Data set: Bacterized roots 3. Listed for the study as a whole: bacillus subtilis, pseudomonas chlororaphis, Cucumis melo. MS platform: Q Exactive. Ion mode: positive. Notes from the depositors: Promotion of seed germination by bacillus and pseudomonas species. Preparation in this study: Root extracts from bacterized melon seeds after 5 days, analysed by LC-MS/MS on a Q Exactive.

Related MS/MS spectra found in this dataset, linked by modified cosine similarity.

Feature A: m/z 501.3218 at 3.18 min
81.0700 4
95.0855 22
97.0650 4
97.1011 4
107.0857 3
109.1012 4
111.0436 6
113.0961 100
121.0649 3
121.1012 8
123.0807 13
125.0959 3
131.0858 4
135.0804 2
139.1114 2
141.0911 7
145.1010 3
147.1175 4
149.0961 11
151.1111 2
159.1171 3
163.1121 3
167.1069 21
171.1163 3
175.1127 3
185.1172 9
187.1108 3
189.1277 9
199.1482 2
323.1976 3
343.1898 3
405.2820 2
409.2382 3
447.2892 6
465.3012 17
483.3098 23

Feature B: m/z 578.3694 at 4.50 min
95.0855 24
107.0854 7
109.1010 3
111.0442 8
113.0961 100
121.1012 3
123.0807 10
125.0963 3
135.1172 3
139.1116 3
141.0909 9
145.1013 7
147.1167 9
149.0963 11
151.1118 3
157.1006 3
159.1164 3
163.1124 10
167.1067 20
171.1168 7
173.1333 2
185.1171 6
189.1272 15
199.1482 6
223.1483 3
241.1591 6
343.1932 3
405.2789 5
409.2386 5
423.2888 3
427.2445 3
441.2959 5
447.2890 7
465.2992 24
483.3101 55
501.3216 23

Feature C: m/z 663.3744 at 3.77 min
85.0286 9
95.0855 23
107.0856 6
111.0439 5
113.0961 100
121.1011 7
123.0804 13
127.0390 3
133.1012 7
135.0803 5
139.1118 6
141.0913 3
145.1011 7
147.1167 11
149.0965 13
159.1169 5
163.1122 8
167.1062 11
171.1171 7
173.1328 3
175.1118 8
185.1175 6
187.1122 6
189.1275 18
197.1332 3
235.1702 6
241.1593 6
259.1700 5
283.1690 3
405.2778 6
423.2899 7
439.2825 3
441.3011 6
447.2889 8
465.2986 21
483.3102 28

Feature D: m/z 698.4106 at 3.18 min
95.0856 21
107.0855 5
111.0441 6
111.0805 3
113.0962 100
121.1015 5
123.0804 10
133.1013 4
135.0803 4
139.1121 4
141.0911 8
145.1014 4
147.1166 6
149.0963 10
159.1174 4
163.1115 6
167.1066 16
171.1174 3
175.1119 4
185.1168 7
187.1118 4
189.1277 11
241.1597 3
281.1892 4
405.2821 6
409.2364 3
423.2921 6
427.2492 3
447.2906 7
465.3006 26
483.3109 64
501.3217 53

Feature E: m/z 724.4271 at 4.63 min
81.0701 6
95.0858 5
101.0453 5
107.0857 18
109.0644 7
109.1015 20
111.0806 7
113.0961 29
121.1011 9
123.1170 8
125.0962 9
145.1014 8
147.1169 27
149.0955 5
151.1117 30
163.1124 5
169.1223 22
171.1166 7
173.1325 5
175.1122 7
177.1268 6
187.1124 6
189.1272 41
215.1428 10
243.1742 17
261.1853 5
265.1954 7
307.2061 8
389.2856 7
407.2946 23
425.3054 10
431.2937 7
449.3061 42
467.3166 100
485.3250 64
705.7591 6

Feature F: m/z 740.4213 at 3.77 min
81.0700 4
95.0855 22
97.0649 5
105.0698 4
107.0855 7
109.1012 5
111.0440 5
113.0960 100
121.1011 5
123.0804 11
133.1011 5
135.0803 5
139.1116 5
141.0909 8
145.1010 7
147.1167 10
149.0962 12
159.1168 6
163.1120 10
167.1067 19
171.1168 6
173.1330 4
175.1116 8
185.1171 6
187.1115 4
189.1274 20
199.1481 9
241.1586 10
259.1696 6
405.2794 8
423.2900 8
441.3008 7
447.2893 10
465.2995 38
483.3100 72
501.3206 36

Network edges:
D - B: 120.0412 (+C4H8O4)
F - B: 162.0518 (+C6H10O5)
B - A: 77.0476 (+C2H7NO2)
F - C: 77.0469 (+C2H7NO2)
F - E: 15.9941 (+O)

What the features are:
B: Tentative: Dihydrocucurbitacin b (C32H48O8, [M+NH4]+), CC(=O)OC(C)(C)CCC(=O)C(C)(O)C1C(O)CC2(C)C3CC=C4C(CC(O)C(=O)C4(C)C)C3(C)C(=O)CC12C, or a close isomer.
D: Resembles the [M+NH4]+ spectrum of Arvenin II (CC(=O)OC(C)(C)CCC(=O)C(C)(O)C1C(O)CC2(C)C3CC=C4C(CC(OC5OC(CO)C(O)C(O)C5O)C(=O)C4(C)C)C3(C)C(=O)CC12C, m/z 740.4216); the precursor differs by -C2H2O. So [M+NH4]+ of C36H56O12. The link is tentative.
F: C38H62NO13+; most likely C38H58O13 as [M+NH4]+. No structure assigned.
A: Fragments: 483.3098 C30H43O5+, 113.0961 C7H13O+, 95.0855 C7H11+. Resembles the [M+H-H2O]+ spectrum of Cucurbitacin IIb (CC(C)(O)CCC(=O)C(C)(O)C1C(O)CC2(C)C3CC=C4C(CC(O)C(O)C4(C)C)C3(C)C(=O)CC12C, m/z 503.3367); the precursor differs by -H2. That gives C30H45O6+. The scaffold is a hypothesis.
C: The ion is C36H55O11+.
E: Assigned ions: 485.3250 C30H45O5+, 467.3166 C30H43O4+, 189.1272 C13H17O+, 151.1117 C10H15O+, 147.1169 C11H15+, 113.0961 C7H13O+. C38H62NO12+; most likely C38H58O12 as [M+NH4]+. No structure assigned. (p = 0.99)
